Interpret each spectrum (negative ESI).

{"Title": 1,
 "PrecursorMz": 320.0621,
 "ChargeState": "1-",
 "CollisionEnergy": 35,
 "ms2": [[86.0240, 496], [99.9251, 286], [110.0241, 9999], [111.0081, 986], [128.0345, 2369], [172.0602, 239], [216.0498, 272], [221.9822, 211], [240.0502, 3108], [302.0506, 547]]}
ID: C11H14NO10-; most likely C11H15NO10 as [M-H]-. No structure assigned. (p = 1.00). Retention time: 4.6 min.
Assigned peaks: m/z 302.0506 C11H12NO9- loss of H2O; m/z 240.0502 C10H10NO6- loss of CH4O4; m/z 128.0345 C5H6NO3-; m/z 111.0081 C5H3O3-; m/z 110.0241 C5H4NO2-; m/z 86.0240 C3H4NO2-
Structure candidates for C11H15NO10 [M-H]-, most likely first: O=C(O)CCC(NC(=O)CC(O)(CC(=O)O)C(=O)O)C(=O)O, p=0.47; O=C(O)CCC(NC(=O)C(O)(CC(=O)O)CC(=O)O)C(=O)O, p=0.30; not listed, p=0.23

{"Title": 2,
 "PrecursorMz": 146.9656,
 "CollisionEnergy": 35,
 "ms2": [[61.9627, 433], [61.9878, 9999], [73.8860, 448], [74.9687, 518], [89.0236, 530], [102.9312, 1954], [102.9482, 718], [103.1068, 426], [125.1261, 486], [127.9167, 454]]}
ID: Not annotated. Retention time: 5.1 min.

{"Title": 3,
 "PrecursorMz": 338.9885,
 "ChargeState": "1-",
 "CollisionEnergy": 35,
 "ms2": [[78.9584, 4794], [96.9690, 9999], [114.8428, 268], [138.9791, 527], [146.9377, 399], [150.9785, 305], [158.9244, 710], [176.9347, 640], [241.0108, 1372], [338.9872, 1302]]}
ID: C6H13O12P2-; most likely C6H14O12P2 as [M-H]-. No structure assigned. (p = 0.99). Retention time: 4.6 min.
Assigned peaks: m/z 338.9872 precursor; m/z 241.0108 C6H10O8P- loss of H3PO4; m/z 138.9791 C2H4O5P-; m/z 96.9690 H2O4P-; m/z 78.9584 O3P-
Structure candidates for C6H14O12P2 [M-H]-, most likely first: Fosfructose, O=P(O)(O)OCC1OC(O)(COP(=O)(O)O)C(O)C1O, p=0.30; 1,6-di-O-phosphono-fructose, O=C(COP(=O)(O)O)C(O)C(O)C(O)COP(=O)(O)O, p=0.14; Fructose 2,6-bisphosphate, O=P(O)(O)OCC1OC(CO)(OP(=O)(O)O)C(O)C1O, p=0.13; not listed, p=0.43

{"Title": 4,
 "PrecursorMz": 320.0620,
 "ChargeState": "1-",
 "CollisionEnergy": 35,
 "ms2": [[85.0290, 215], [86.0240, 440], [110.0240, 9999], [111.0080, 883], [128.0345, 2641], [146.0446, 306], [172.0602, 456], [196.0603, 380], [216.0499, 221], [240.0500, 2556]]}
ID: C11H14NO10-; most likely C11H15NO10 as [M-H]-. No structure assigned. (p = 1.00). Retention time: 4.6 min.
Assigned peaks: m/z 240.0500 C10H10NO6- loss of CH4O4; m/z 172.0602 C7H10NO4-; m/z 128.0345 C5H6NO3-; m/z 111.0080 C5H3O3-; m/z 110.0240 C5H4NO2-; m/z 86.0240 C3H4NO2-
Structure candidates for C11H15NO10 [M-H]-, most likely first: O=C(O)CCC(NC(=O)CC(O)(CC(=O)O)C(=O)O)C(=O)O, p=0.47; O=C(O)CCC(NC(=O)C(O)(CC(=O)O)CC(=O)O)C(=O)O, p=0.30; not listed, p=0.23

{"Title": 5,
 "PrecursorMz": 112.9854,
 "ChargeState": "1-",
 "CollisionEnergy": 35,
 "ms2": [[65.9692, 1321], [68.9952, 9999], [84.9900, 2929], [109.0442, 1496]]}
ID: The ion is C2F3O2-. (p = 0.97). Retention time: 5.1 min.
Assigned peaks: m/z 84.9900 CF3O- loss of CO; m/z 68.9952 CF3- loss of CO2

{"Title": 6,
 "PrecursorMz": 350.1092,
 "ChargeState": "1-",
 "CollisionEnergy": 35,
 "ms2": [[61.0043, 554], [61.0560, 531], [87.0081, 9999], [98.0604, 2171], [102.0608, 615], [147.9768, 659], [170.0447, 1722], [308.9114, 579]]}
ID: C13H20NO10-; most likely C13H21NO10 as [M-H]-. No structure assigned. Likely class: Organooxygen compounds. (p = 0.94). Retention time: 4.9 min.
Assigned peaks: m/z 170.0447 C7H8NO4-; m/z 98.0604 C5H8NO-; m/z 87.0081 C3H3O3-
Structure candidates for C13H21NO10 [M-H]-, most likely first: N-Acetyl-9-O-acetylneuraminic acid, CC(=O)NC1C(O)CC(O)(C(=O)O)OC1C(O)C(O)COC(C)=O, p=0.47; 7-O-Acetyl-N-acetylneuraminic acid, CC(=O)NC1C(O)CC(O)(C(=O)O)OC1C(OC(C)=O)C(O)CO, p=0.10; CC(=O)NC(C(O)CC(=O)C(=O)O)C(O)C(O)C(O)COC(C)=O, p=0.05; CC(=O)NC1C(O)CC(O)(C(=O)O)OC1C(O)C(CO)OC(C)=O, p=0.04; CC(=O)NC1C(OC(C)=O)CC(O)(C(=O)O)OC1C(O)C(O)CO, p=0.03; not listed, p=0.31

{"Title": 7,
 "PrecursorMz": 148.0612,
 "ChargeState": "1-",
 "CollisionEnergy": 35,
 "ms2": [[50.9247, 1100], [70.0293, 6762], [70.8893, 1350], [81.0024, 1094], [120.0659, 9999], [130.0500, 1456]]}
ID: Best ion formula, uncertain: C5H10NO4-. (p = 0.64). Retention time: 4.9 min.
Assigned peaks: m/z 130.0500 C5H8NO3- loss of H2O; m/z 120.0659 C4H10NO3- loss of CO; m/z 70.0293 C3H4NO- loss of C2H6O3
Structure candidates for C5H11NO4 [M-H]-, most likely first: N-[1,3-dihydroxy-2-(hydroxymethyl)propan-2-yl]formamide, O=CNC(CO)(CO)CO, p=0.19; N-(2,3,4-trihydroxybutyl)formamide, O=CNCC(O)C(O)CO, p=0.04; not listed, p=0.77

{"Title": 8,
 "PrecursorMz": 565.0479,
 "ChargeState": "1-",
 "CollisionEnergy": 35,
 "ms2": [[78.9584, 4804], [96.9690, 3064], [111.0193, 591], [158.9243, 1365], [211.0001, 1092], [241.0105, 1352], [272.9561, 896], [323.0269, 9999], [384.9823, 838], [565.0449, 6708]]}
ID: Neutral formula C15H24N2O17P2 ([M-H]-); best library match Uridine diphosphate glucose, SMILES O=c1nc(O)ccn1C1OC(COP(=O)(O)OP(=O)(O)OC2OC(CO)C(O)C(O)C2O)C(O)C1O. A positional isomer or stereoisomer could give the same spectrum. Retention time: 4.9 min.
Assigned peaks: m/z 565.0449 precursor; m/z 384.9823 C9H11N2O11P2-; m/z 323.0269 C9H12N2O9P-; m/z 241.0105 C6H10O8P-; m/z 211.0001 C5H8O7P-; m/z 111.0193 C4H3N2O2-; m/z 96.9690 H2O4P-; m/z 78.9584 O3P-

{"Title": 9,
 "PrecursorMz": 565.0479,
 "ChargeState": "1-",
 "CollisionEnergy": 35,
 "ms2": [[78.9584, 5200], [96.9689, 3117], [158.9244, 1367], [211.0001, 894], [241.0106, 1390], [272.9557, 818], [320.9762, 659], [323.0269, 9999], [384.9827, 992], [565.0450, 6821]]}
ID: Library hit: Uridine diphosphate glucose; C15H24N2O17P2; [M-H]-; O=c1nc(O)ccn1C1OC(COP(=O)(O)OP(=O)(O)OC2OC(CO)C(O)C(O)C2O)C(O)C1O. Isomers are not excluded. Retention time: 5.0 min.
Assigned peaks: m/z 565.0450 precursor; m/z 384.9827 C9H11N2O11P2-; m/z 323.0269 C9H12N2O9P-; m/z 320.9762 C6H11O11P2-; m/z 241.0106 C6H10O8P-; m/z 211.0001 C5H8O7P-; m/z 96.9689 H2O4P-; m/z 78.9584 O3P-

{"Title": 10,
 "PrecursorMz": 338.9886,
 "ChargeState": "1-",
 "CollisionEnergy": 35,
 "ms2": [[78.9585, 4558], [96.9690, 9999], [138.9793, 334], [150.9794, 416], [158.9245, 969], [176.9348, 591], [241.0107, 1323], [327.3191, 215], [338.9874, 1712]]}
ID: C6H13O12P2-; most likely C6H14O12P2 as [M-H]-. No structure assigned. (p = 0.99). Retention time: 4.9 min.
Assigned peaks: m/z 338.9874 precursor; m/z 241.0107 C6H10O8P- loss of H3PO4; m/z 150.9794 C3H4O5P-; m/z 96.9690 H2O4P-; m/z 78.9585 O3P-
Structure candidates for C6H14O12P2 [M-H]-, most likely first: Fosfructose, O=P(O)(O)OCC1OC(O)(COP(=O)(O)O)C(O)C1O, p=0.30; 1,6-di-O-phosphono-fructose, O=C(COP(=O)(O)O)C(O)C(O)C(O)COP(=O)(O)O, p=0.14; Fructose 2,6-bisphosphate, O=P(O)(O)OCC1OC(CO)(OP(=O)(O)O)C(O)C1O, p=0.13; not listed, p=0.43

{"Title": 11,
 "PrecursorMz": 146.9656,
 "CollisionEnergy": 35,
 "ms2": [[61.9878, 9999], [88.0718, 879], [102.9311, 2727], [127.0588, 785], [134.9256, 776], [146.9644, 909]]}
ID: No confident match or formula. Retention time: 4.5 min.

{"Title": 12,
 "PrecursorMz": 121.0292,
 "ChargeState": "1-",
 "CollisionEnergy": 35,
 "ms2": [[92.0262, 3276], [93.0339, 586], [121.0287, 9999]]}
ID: C7H5O2-; most likely C7H6O2 as [M-H]-. No structure assigned. (p = 1.00). Retention time: 4.9 min.
Assigned peaks: m/z 121.0287 precursor; m/z 93.0339 C6H5O- loss of CO; m/z 92.0262 C6H4O-•
Structure candidates for C7H6O2 [M-H]-, most likely first: 4-hydroxybenzaldehyde, O=Cc1ccc(O)cc1, p=0.49; 3-Hydroxybenzaldehyde, O=Cc1cccc(O)c1, p=0.15; 5-(hydroxymethylidene)cyclopenta-1,3-diene-1-carbaldehyde, O=CC1=CC=CC1=CO, p=0.03; not listed, p=0.33

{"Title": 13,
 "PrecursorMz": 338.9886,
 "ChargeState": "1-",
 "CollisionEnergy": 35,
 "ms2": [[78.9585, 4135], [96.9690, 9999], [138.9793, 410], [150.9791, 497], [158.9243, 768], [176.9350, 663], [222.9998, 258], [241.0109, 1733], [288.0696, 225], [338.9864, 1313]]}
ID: C6H13O12P2-; most likely C6H14O12P2 as [M-H]-. No structure assigned. (p = 0.99). Retention time: 4.8 min.
Assigned peaks: m/z 338.9864 precursor; m/z 241.0109 C6H10O8P- loss of H3PO4; m/z 150.9791 C3H4O5P-; m/z 138.9793 C2H4O5P-; m/z 96.9690 H2O4P-; m/z 78.9585 O3P-
Structure candidates for C6H14O12P2 [M-H]-, most likely first: Fosfructose, O=P(O)(O)OCC1OC(O)(COP(=O)(O)O)C(O)C1O, p=0.30; 1,6-di-O-phosphono-fructose, O=C(COP(=O)(O)O)C(O)C(O)C(O)COP(=O)(O)O, p=0.14; Fructose 2,6-bisphosphate, O=P(O)(O)OCC1OC(CO)(OP(=O)(O)O)C(O)C1O, p=0.13; not listed, p=0.43

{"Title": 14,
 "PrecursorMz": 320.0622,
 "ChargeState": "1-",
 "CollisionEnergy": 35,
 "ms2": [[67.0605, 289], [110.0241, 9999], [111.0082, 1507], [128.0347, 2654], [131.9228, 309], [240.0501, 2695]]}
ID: C11H14NO10-; most likely C11H15NO10 as [M-H]-. No structure assigned. (p = 0.99). Retention time: 4.7 min.
Assigned peaks: m/z 240.0501 C10H10NO6- loss of CH4O4; m/z 128.0347 C5H6NO3-; m/z 111.0082 C5H3O3-; m/z 110.0241 C5H4NO2-
Structure candidates for C11H15NO10 [M-H]-, most likely first: O=C(O)CCC(NC(=O)CC(O)(CC(=O)O)C(=O)O)C(=O)O, p=0.47; O=C(O)CCC(NC(=O)C(O)(CC(=O)O)CC(=O)O)C(=O)O, p=0.30; not listed, p=0.23

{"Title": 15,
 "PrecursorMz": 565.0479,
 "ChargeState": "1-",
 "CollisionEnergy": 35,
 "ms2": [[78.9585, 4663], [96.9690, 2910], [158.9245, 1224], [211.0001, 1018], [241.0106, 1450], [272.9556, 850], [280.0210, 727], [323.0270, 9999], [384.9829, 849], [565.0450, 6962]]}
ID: Uridine diphosphate glucose, C15H24N2O17P2, [M-H]-, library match (level 2). SMILES O=c1nc(O)ccn1C1OC(COP(=O)(O)OP(=O)(O)OC2OC(CO)C(O)C(O)C2O)C(O)C1O A positional isomer or stereoisomer could give the same spectrum. Retention time: 4.7 min.
Assigned peaks: m/z 565.0450 precursor; m/z 384.9829 C9H11N2O11P2-; m/z 323.0270 C9H12N2O9P-; m/z 280.0210 C8H11NO8P-; m/z 241.0106 C6H10O8P-; m/z 211.0001 C5H8O7P-; m/z 96.9690 H2O4P-; m/z 78.9585 O3P-

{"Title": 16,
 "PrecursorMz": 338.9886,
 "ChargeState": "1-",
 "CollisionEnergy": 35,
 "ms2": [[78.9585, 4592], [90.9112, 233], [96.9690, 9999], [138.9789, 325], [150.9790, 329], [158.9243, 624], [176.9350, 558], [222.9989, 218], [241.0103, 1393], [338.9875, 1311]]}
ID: C6H13O12P2-; most likely C6H14O12P2 as [M-H]-. No structure assigned. (p = 0.99). Retention time: 4.7 min.
Assigned peaks: m/z 338.9875 precursor; m/z 241.0103 C6H10O8P- loss of H3PO4; m/z 96.9690 H2O4P-; m/z 78.9585 O3P-
Structure candidates for C6H14O12P2 [M-H]-, most likely first: Fosfructose, O=P(O)(O)OCC1OC(O)(COP(=O)(O)O)C(O)C1O, p=0.30; 1,6-di-O-phosphono-fructose, O=C(COP(=O)(O)O)C(O)C(O)C(O)COP(=O)(O)O, p=0.14; Fructose 2,6-bisphosphate, O=P(O)(O)OCC1OC(CO)(OP(=O)(O)O)C(O)C1O, p=0.13; not listed, p=0.43

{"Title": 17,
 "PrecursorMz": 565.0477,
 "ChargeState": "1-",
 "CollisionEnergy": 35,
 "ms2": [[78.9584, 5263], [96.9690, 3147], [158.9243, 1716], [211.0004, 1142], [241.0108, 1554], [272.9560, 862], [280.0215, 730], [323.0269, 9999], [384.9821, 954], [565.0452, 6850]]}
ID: Level 2: Uridine diphosphate glucose | C15H24N2O17P2 | [M-H]- | O=c1nc(O)ccn1C1OC(COP(=O)(O)OP(=O)(O)OC2OC(CO)C(O)C(O)C2O)C(O)C1O Regioisomers cannot be ruled out by MS2. Retention time: 4.6 min.
Assigned peaks: m/z 565.0452 precursor; m/z 384.9821 C9H11N2O11P2-; m/z 323.0269 C9H12N2O9P-; m/z 280.0215 C8H11NO8P-; m/z 241.0108 C6H10O8P-; m/z 211.0004 C5H8O7P-; m/z 96.9690 H2O4P-; m/z 78.9584 O3P-

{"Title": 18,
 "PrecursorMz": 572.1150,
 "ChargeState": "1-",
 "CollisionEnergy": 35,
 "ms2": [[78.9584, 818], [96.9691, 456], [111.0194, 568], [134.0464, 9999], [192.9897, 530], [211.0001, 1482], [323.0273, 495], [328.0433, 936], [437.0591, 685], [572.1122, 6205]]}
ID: C19H23N7O12P-; most likely C19H24N7O12P as [M-H]-. No structure assigned. (p = 0.99). Retention time: 5.1 min.
Assigned peaks: m/z 572.1122 precursor; m/z 211.0001 C5H8O7P-; m/z 192.9897 C5H6O6P-; m/z 134.0464 C5H4N5-; m/z 111.0194 C4H3N2O2-; m/z 96.9691 H2O4P-; m/z 78.9584 O3P-
Structure candidates for C19H24N7O12P [M-H]-, most likely first: Nc1ncnc2c1ncn2C1OC(CO)C(OP(=O)(O)OCC2OC(n3ccc(=O)[nH]c3=O)C(O)C2O)C1O, p=0.48; Uridylyladenosine, Nc1ncnc2c1ncn2C1OC(COP(=O)(O)OC2C(CO)OC(n3ccc(=O)[nH]c3=O)C2O)C(O)C1O, p=0.15; Nc1ncnc2c1ncn2C1OC(CO)C(O)C1OP(=O)(O)OCC1OC(n2ccc(=O)[nH]c2=O)C(O)C1O, p=0.07; Nc1ncnc2c1ncn2C1OC(COP(=O)(O)OC2C(O)C(CO)OC2n2ccc(O)nc2=O)C(O)C1O, p=0.05; not listed, p=0.25

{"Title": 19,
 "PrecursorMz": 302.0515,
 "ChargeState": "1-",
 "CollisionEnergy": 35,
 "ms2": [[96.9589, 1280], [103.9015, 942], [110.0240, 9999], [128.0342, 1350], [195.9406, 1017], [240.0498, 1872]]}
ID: C11H12NO9-; most likely C11H13NO9 as [M-H]-. No structure assigned. Likely class: Carboxylic acids and derivatives. (p = 0.95). Retention time: 4.5 min.
Assigned peaks: m/z 240.0498 C10H10NO6- loss of CH2O3; m/z 128.0342 C5H6NO3-; m/z 110.0240 C5H4NO2-
Structure candidates for C11H13NO9 [M-H]-, most likely first: O=C(O)CCC(C(=O)O)N1C(=O)CC(O)(CC(=O)O)C1=O, p=0.12; O=C(O)C=C(CC(=O)NC(CCC(=O)O)C(=O)O)C(=O)O (in silico), p=0.11; not listed, p=0.77

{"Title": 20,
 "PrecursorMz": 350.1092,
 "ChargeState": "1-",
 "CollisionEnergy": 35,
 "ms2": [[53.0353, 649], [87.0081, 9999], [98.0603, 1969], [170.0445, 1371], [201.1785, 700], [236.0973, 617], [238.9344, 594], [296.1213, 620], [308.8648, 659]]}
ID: C13H20NO10-; most likely C13H21NO10 as [M-H]-. No structure assigned. (p = 0.93). Retention time: 4.7 min.
Assigned peaks: m/z 170.0445 C7H8NO4-; m/z 98.0603 C5H8NO-; m/z 87.0081 C3H3O3-
Structure candidates for C13H21NO10 [M-H]-, most likely first: N-Acetyl-9-O-acetylneuraminic acid, CC(=O)NC1C(O)CC(O)(C(=O)O)OC1C(O)C(O)COC(C)=O, p=0.47; 7-O-Acetyl-N-acetylneuraminic acid, CC(=O)NC1C(O)CC(O)(C(=O)O)OC1C(OC(C)=O)C(O)CO, p=0.10; CC(=O)NC(C(O)CC(=O)C(=O)O)C(O)C(O)C(O)COC(C)=O, p=0.05; CC(=O)NC1C(O)CC(O)(C(=O)O)OC1C(O)C(CO)OC(C)=O, p=0.04; CC(=O)NC1C(OC(C)=O)CC(O)(C(=O)O)OC1C(O)C(O)CO, p=0.03; not listed, p=0.31

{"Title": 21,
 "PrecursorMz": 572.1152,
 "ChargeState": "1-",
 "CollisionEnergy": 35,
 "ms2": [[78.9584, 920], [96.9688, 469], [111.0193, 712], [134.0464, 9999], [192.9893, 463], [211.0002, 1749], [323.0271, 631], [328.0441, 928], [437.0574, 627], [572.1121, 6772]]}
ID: C19H23N7O12P-; most likely C19H24N7O12P as [M-H]-. No structure assigned. (p = 0.99). Retention time: 5.0 min.
Assigned peaks: m/z 572.1121 precursor; m/z 211.0002 C5H8O7P-; m/z 192.9893 C5H6O6P-; m/z 134.0464 C5H4N5-; m/z 111.0193 C4H3N2O2-; m/z 96.9688 H2O4P-; m/z 78.9584 O3P-
Structure candidates for C19H24N7O12P [M-H]-, most likely first: Nc1ncnc2c1ncn2C1OC(CO)C(OP(=O)(O)OCC2OC(n3ccc(=O)[nH]c3=O)C(O)C2O)C1O, p=0.48; Uridylyladenosine, Nc1ncnc2c1ncn2C1OC(COP(=O)(O)OC2C(CO)OC(n3ccc(=O)[nH]c3=O)C2O)C(O)C1O, p=0.15; Nc1ncnc2c1ncn2C1OC(CO)C(O)C1OP(=O)(O)OCC1OC(n2ccc(=O)[nH]c2=O)C(O)C1O, p=0.07; Nc1ncnc2c1ncn2C1OC(COP(=O)(O)OC2C(O)C(CO)OC2n2ccc(O)nc2=O)C(O)C1O, p=0.05; not listed, p=0.25

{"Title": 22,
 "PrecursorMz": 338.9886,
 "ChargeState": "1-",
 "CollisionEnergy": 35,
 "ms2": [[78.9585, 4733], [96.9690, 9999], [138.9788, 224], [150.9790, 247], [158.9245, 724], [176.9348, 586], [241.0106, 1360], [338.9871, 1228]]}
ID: C6H13O12P2-; most likely C6H14O12P2 as [M-H]-. No structure assigned. (p = 0.99). Retention time: 5.0 min.
Assigned peaks: m/z 338.9871 precursor; m/z 241.0106 C6H10O8P- loss of H3PO4; m/z 96.9690 H2O4P-; m/z 78.9585 O3P-
Structure candidates for C6H14O12P2 [M-H]-, most likely first: Fosfructose, O=P(O)(O)OCC1OC(O)(COP(=O)(O)O)C(O)C1O, p=0.30; 1,6-di-O-phosphono-fructose, O=C(COP(=O)(O)O)C(O)C(O)C(O)COP(=O)(O)O, p=0.14; Fructose 2,6-bisphosphate, O=P(O)(O)OCC1OC(CO)(OP(=O)(O)O)C(O)C1O, p=0.13; not listed, p=0.43

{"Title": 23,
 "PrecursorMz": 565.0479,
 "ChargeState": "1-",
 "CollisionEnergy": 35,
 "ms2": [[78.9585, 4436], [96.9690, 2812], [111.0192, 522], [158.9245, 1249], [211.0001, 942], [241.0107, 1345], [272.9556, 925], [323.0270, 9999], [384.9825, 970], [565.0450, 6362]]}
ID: Putatively Uridine diphosphate glucose (C15H24N2O17P2, [M-H]-): O=c1nc(O)ccn1C1OC(COP(=O)(O)OP(=O)(O)OC2OC(CO)C(O)C(O)C2O)C(O)C1O Regioisomers cannot be ruled out by MS2. Retention time: 4.8 min.
Assigned peaks: m/z 565.0450 precursor; m/z 384.9825 C9H11N2O11P2-; m/z 323.0270 C9H12N2O9P-; m/z 241.0107 C6H10O8P-; m/z 211.0001 C5H8O7P-; m/z 111.0192 C4H3N2O2-; m/z 96.9690 H2O4P-; m/z 78.9585 O3P-

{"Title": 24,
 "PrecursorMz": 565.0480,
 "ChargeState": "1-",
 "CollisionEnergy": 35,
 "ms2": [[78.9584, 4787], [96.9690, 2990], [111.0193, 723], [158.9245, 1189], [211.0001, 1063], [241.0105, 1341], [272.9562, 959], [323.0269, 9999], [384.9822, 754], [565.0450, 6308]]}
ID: [M-H]-, C15H24N2O17P2, O=c1nc(O)ccn1C1OC(COP(=O)(O)OP(=O)(O)OC2OC(CO)C(O)C(O)C2O)C(O)C1O, Uridine diphosphate glucose [level 2] No standard was run, so an isomer is possible. Retention time: 5.0 min.
Assigned peaks: m/z 565.0450 precursor; m/z 384.9822 C9H11N2O11P2-; m/z 323.0269 C9H12N2O9P-; m/z 241.0105 C6H10O8P-; m/z 211.0001 C5H8O7P-; m/z 111.0193 C4H3N2O2-; m/z 96.9690 H2O4P-; m/z 78.9584 O3P-

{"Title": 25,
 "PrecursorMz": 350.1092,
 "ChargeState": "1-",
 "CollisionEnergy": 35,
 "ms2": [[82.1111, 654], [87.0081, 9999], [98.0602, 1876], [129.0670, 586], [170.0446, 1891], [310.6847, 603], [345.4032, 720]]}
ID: C13H20NO10-; most likely C13H21NO10 as [M-H]-. No structure assigned. Likely class: Organooxygen compounds. (p = 0.94). Retention time: 4.8 min.
Assigned peaks: m/z 170.0446 C7H8NO4-; m/z 98.0602 C5H8NO-; m/z 87.0081 C3H3O3-
Structure candidates for C13H21NO10 [M-H]-, most likely first: N-Acetyl-9-O-acetylneuraminic acid, CC(=O)NC1C(O)CC(O)(C(=O)O)OC1C(O)C(O)COC(C)=O, p=0.47; 7-O-Acetyl-N-acetylneuraminic acid, CC(=O)NC1C(O)CC(O)(C(=O)O)OC1C(OC(C)=O)C(O)CO, p=0.10; CC(=O)NC(C(O)CC(=O)C(=O)O)C(O)C(O)C(O)COC(C)=O, p=0.05; CC(=O)NC1C(O)CC(O)(C(=O)O)OC1C(O)C(CO)OC(C)=O, p=0.04; CC(=O)NC1C(OC(C)=O)CC(O)(C(=O)O)OC1C(O)C(O)CO, p=0.03; not listed, p=0.31

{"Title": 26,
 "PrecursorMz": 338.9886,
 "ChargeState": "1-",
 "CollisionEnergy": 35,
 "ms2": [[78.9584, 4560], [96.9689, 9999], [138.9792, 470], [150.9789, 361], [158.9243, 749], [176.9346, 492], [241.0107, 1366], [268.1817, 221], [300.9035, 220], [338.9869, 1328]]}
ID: C6H13O12P2-; most likely C6H14O12P2 as [M-H]-. No structure assigned. (p = 0.99). Retention time: 4.8 min.
Assigned peaks: m/z 338.9869 precursor; m/z 241.0107 C6H10O8P- loss of H3PO4; m/z 138.9792 C2H4O5P-; m/z 96.9689 H2O4P-; m/z 78.9584 O3P-
Structure candidates for C6H14O12P2 [M-H]-, most likely first: Fosfructose, O=P(O)(O)OCC1OC(O)(COP(=O)(O)O)C(O)C1O, p=0.30; 1,6-di-O-phosphono-fructose, O=C(COP(=O)(O)O)C(O)C(O)C(O)COP(=O)(O)O, p=0.14; Fructose 2,6-bisphosphate, O=P(O)(O)OCC1OC(CO)(OP(=O)(O)O)C(O)C1O, p=0.13; not listed, p=0.43

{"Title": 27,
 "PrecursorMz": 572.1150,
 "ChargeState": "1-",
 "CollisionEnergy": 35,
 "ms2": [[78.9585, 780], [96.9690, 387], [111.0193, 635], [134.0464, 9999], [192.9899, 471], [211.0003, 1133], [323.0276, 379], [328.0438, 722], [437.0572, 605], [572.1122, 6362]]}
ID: C19H23N7O12P-; most likely C19H24N7O12P as [M-H]-. No structure assigned. (p = 0.99). Retention time: 5.1 min.
Assigned peaks: m/z 572.1122 precursor; m/z 211.0003 C5H8O7P-; m/z 192.9899 C5H6O6P-; m/z 134.0464 C5H4N5-; m/z 111.0193 C4H3N2O2-; m/z 78.9585 O3P-
Structure candidates for C19H24N7O12P [M-H]-, most likely first: Nc1ncnc2c1ncn2C1OC(CO)C(OP(=O)(O)OCC2OC(n3ccc(=O)[nH]c3=O)C(O)C2O)C1O, p=0.48; Uridylyladenosine, Nc1ncnc2c1ncn2C1OC(COP(=O)(O)OC2C(CO)OC(n3ccc(=O)[nH]c3=O)C2O)C(O)C1O, p=0.15; Nc1ncnc2c1ncn2C1OC(CO)C(O)C1OP(=O)(O)OCC1OC(n2ccc(=O)[nH]c2=O)C(O)C1O, p=0.07; Nc1ncnc2c1ncn2C1OC(COP(=O)(O)OC2C(O)C(CO)OC2n2ccc(O)nc2=O)C(O)C1O, p=0.05; not listed, p=0.25

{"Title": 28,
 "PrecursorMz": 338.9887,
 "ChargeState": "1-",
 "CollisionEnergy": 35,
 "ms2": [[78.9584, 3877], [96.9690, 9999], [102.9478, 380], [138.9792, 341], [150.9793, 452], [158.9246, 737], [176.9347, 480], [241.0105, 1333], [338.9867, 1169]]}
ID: C6H13O12P2-; most likely C6H14O12P2 as [M-H]-. No structure assigned. (p = 0.99). Retention time: 5.1 min.
Assigned peaks: m/z 338.9867 precursor; m/z 241.0105 C6H10O8P- loss of H3PO4; m/z 150.9793 C3H4O5P-; m/z 96.9690 H2O4P-; m/z 78.9584 O3P-
Structure candidates for C6H14O12P2 [M-H]-, most likely first: Fosfructose, O=P(O)(O)OCC1OC(O)(COP(=O)(O)O)C(O)C1O, p=0.30; 1,6-di-O-phosphono-fructose, O=C(COP(=O)(O)O)C(O)C(O)C(O)COP(=O)(O)O, p=0.14; Fructose 2,6-bisphosphate, O=P(O)(O)OCC1OC(CO)(OP(=O)(O)O)C(O)C1O, p=0.13; not listed, p=0.43

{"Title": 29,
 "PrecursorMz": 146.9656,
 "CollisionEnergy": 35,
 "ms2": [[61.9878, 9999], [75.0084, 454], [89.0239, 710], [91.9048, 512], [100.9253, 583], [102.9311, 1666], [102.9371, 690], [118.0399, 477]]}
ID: Unknown. Retention time: 5.0 min.

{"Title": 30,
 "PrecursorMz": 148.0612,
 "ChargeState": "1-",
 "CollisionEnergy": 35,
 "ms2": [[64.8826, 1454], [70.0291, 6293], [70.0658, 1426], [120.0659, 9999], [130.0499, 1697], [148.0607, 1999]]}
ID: Best ion formula, uncertain: C5H10NO4-. (p = 0.78). Retention time: 5.0 min.
Assigned peaks: m/z 148.0607 precursor; m/z 130.0499 C5H8NO3- loss of H2O; m/z 120.0659 C4H10NO3- loss of CO; m/z 70.0658 C4H8N- loss of CH2O4; m/z 70.0291 C3H4NO- loss of C2H6O3
Structure candidates for C5H11NO4 [M-H]-, most likely first: N-[1,3-dihydroxy-2-(hydroxymethyl)propan-2-yl]formamide, O=CNC(CO)(CO)CO, p=0.36; N-(2,3,4-trihydroxybutyl)formamide, O=CNCC(O)C(O)CO, p=0.10; N-(1,3,4-trihydroxybutan-2-yl)formamide, O=CNC(CO)C(O)CO, p=0.04; not listed, p=0.50

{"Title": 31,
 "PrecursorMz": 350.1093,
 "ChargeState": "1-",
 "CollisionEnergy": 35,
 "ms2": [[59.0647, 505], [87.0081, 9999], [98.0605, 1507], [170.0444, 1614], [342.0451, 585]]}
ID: C13H20NO10-; most likely C13H21NO10 as [M-H]-. No structure assigned. (p = 0.95). Retention time: 5.0 min.
Assigned peaks: m/z 170.0444 C7H8NO4-; m/z 98.0605 C5H8NO-; m/z 87.0081 C3H3O3-
Structure candidates for C13H21NO10 [M-H]-, most likely first: N-Acetyl-9-O-acetylneuraminic acid, CC(=O)NC1C(O)CC(O)(C(=O)O)OC1C(O)C(O)COC(C)=O, p=0.47; 7-O-Acetyl-N-acetylneuraminic acid, CC(=O)NC1C(O)CC(O)(C(=O)O)OC1C(OC(C)=O)C(O)CO, p=0.10; CC(=O)NC(C(O)CC(=O)C(=O)O)C(O)C(O)C(O)COC(C)=O, p=0.05; CC(=O)NC1C(O)CC(O)(C(=O)O)OC1C(O)C(CO)OC(C)=O, p=0.04; CC(=O)NC1C(OC(C)=O)CC(O)(C(=O)O)OC1C(O)C(O)CO, p=0.03; not listed, p=0.31

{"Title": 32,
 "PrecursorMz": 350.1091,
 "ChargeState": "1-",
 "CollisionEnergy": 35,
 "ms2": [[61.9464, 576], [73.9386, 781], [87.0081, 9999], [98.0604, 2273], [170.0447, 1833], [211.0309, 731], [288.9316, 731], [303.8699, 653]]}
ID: C13H20NO10-; most likely C13H21NO10 as [M-H]-. No structure assigned. (p = 0.93). Retention time: 4.5 min.
Assigned peaks: m/z 170.0447 C7H8NO4-; m/z 98.0604 C5H8NO-; m/z 87.0081 C3H3O3-
Structure candidates for C13H21NO10 [M-H]-, most likely first: N-Acetyl-9-O-acetylneuraminic acid, CC(=O)NC1C(O)CC(O)(C(=O)O)OC1C(O)C(O)COC(C)=O, p=0.47; 7-O-Acetyl-N-acetylneuraminic acid, CC(=O)NC1C(O)CC(O)(C(=O)O)OC1C(OC(C)=O)C(O)CO, p=0.10; CC(=O)NC(C(O)CC(=O)C(=O)O)C(O)C(O)C(O)COC(C)=O, p=0.05; CC(=O)NC1C(O)CC(O)(C(=O)O)OC1C(O)C(CO)OC(C)=O, p=0.04; CC(=O)NC1C(OC(C)=O)CC(O)(C(=O)O)OC1C(O)C(O)CO, p=0.03; not listed, p=0.31

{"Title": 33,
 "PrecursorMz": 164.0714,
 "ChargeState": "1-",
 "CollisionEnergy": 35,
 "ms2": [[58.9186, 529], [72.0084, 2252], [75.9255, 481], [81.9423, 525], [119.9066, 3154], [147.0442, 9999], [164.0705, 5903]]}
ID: [M-H]- of C9H11NO2: Phenylalanine, NC(Cc1ccccc1)C(=O)O. (p = 0.99). Retention time: 4.5 min.
Assigned peaks: m/z 164.0705 precursor; m/z 147.0442 C9H7O2- loss of NH3; m/z 72.0084 C2H2NO2- loss of C7H8
Structure candidates for C9H11NO2 [M-H]-, most likely first: Phenylalanine, NC(Cc1ccccc1)C(=O)O, p=0.99; not listed, p=0.01

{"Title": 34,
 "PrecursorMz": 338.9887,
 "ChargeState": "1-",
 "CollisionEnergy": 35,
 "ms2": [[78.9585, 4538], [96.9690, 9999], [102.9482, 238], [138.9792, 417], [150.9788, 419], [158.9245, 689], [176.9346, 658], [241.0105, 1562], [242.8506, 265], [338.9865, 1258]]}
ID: C6H13O12P2-; most likely C6H14O12P2 as [M-H]-. No structure assigned. Likely class: Organooxygen compounds. (p = 0.99). Retention time: 5.2 min.
Assigned peaks: m/z 338.9865 precursor; m/z 241.0105 C6H10O8P- loss of H3PO4; m/z 150.9788 C3H4O5P-; m/z 138.9792 C2H4O5P-; m/z 96.9690 H2O4P-; m/z 78.9585 O3P-
Structure candidates for C6H14O12P2 [M-H]-, most likely first: Fosfructose, O=P(O)(O)OCC1OC(O)(COP(=O)(O)O)C(O)C1O, p=0.30; 1,6-di-O-phosphono-fructose, O=C(COP(=O)(O)O)C(O)C(O)C(O)COP(=O)(O)O, p=0.14; Fructose 2,6-bisphosphate, O=P(O)(O)OCC1OC(CO)(OP(=O)(O)O)C(O)C1O, p=0.13; not listed, p=0.43

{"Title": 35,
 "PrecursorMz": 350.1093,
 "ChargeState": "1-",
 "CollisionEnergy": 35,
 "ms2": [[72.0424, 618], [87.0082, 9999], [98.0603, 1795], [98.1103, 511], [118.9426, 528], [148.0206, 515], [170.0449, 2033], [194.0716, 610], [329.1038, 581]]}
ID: C13H20NO10-; most likely C13H21NO10 as [M-H]-. No structure assigned. Likely class: Organooxygen compounds. (p = 0.93). Retention time: 5.1 min.
Assigned peaks: m/z 170.0449 C7H8NO4-; m/z 98.0603 C5H8NO-; m/z 87.0082 C3H3O3-
Structure candidates for C13H21NO10 [M-H]-, most likely first: N-Acetyl-9-O-acetylneuraminic acid, CC(=O)NC1C(O)CC(O)(C(=O)O)OC1C(O)C(O)COC(C)=O, p=0.47; 7-O-Acetyl-N-acetylneuraminic acid, CC(=O)NC1C(O)CC(O)(C(=O)O)OC1C(OC(C)=O)C(O)CO, p=0.10; CC(=O)NC(C(O)CC(=O)C(=O)O)C(O)C(O)C(O)COC(C)=O, p=0.05; CC(=O)NC1C(O)CC(O)(C(=O)O)OC1C(O)C(CO)OC(C)=O, p=0.04; CC(=O)NC1C(OC(C)=O)CC(O)(C(=O)O)OC1C(O)C(O)CO, p=0.03; not listed, p=0.31

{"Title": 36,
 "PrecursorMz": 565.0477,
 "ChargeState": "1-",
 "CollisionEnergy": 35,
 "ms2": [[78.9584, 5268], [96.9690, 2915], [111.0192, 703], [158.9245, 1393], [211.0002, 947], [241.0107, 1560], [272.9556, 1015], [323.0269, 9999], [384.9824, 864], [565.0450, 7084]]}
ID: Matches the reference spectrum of Uridine diphosphate glucose. Formula C15H24N2O17P2, ion [M-H]-, structure O=c1nc(O)ccn1C1OC(COP(=O)(O)OP(=O)(O)OC2OC(CO)C(O)C(O)C2O)C(O)C1O. No standard was run, so an isomer is possible. Retention time: 4.5 min.
Assigned peaks: m/z 565.0450 precursor; m/z 384.9824 C9H11N2O11P2-; m/z 323.0269 C9H12N2O9P-; m/z 272.9556 C5H7O9P2-; m/z 241.0107 C6H10O8P-; m/z 211.0002 C5H8O7P-; m/z 111.0192 C4H3N2O2-; m/z 96.9690 H2O4P-; m/z 78.9584 O3P-

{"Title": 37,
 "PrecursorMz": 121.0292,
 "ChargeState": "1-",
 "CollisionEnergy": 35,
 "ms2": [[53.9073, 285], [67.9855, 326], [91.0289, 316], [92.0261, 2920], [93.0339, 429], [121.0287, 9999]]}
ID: C7H5O2-; most likely C7H6O2 as [M-H]-. No structure assigned. (p = 0.98). Retention time: 4.7 min.
Assigned peaks: m/z 121.0287 precursor; m/z 93.0339 C6H5O- loss of CO; m/z 92.0261 C6H4O-•
Structure candidates for C7H6O2 [M-H]-, most likely first: 4-hydroxybenzaldehyde, O=Cc1ccc(O)cc1, p=0.48; 3-Hydroxybenzaldehyde, O=Cc1cccc(O)c1, p=0.15; 5-(hydroxymethylidene)cyclopenta-1,3-diene-1-carbaldehyde, O=CC1=CC=CC1=CO, p=0.03; not listed, p=0.34

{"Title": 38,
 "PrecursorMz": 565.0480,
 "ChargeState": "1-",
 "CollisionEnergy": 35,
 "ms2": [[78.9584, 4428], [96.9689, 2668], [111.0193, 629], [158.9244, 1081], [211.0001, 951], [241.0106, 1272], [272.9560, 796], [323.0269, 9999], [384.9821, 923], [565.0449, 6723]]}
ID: Uridine diphosphate glucose, C15H24N2O17P2, [M-H]-, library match (level 2). SMILES O=c1nc(O)ccn1C1OC(COP(=O)(O)OP(=O)(O)OC2OC(CO)C(O)C(O)C2O)C(O)C1O Stereochemistry is not determined. Retention time: 5.1 min.
Assigned peaks: m/z 565.0449 precursor; m/z 384.9821 C9H11N2O11P2-; m/z 323.0269 C9H12N2O9P-; m/z 241.0106 C6H10O8P-; m/z 211.0001 C5H8O7P-; m/z 111.0193 C4H3N2O2-; m/z 96.9689 H2O4P-; m/z 78.9584 O3P-

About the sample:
Sample origin: Homo sapiens
Mass spectrometer: Thermo Fusion Tribrid Orbitrap
Run details: material: colon biopsy; clinical group: ulcerative colitis; treatment: before FMT-AID; factor: Pre-FMT; chromatography: Reversed phase; ACQUITY UPLC CSH C18 (100 x 1 mm, 1.7 um); sample source: Biopsy
Study: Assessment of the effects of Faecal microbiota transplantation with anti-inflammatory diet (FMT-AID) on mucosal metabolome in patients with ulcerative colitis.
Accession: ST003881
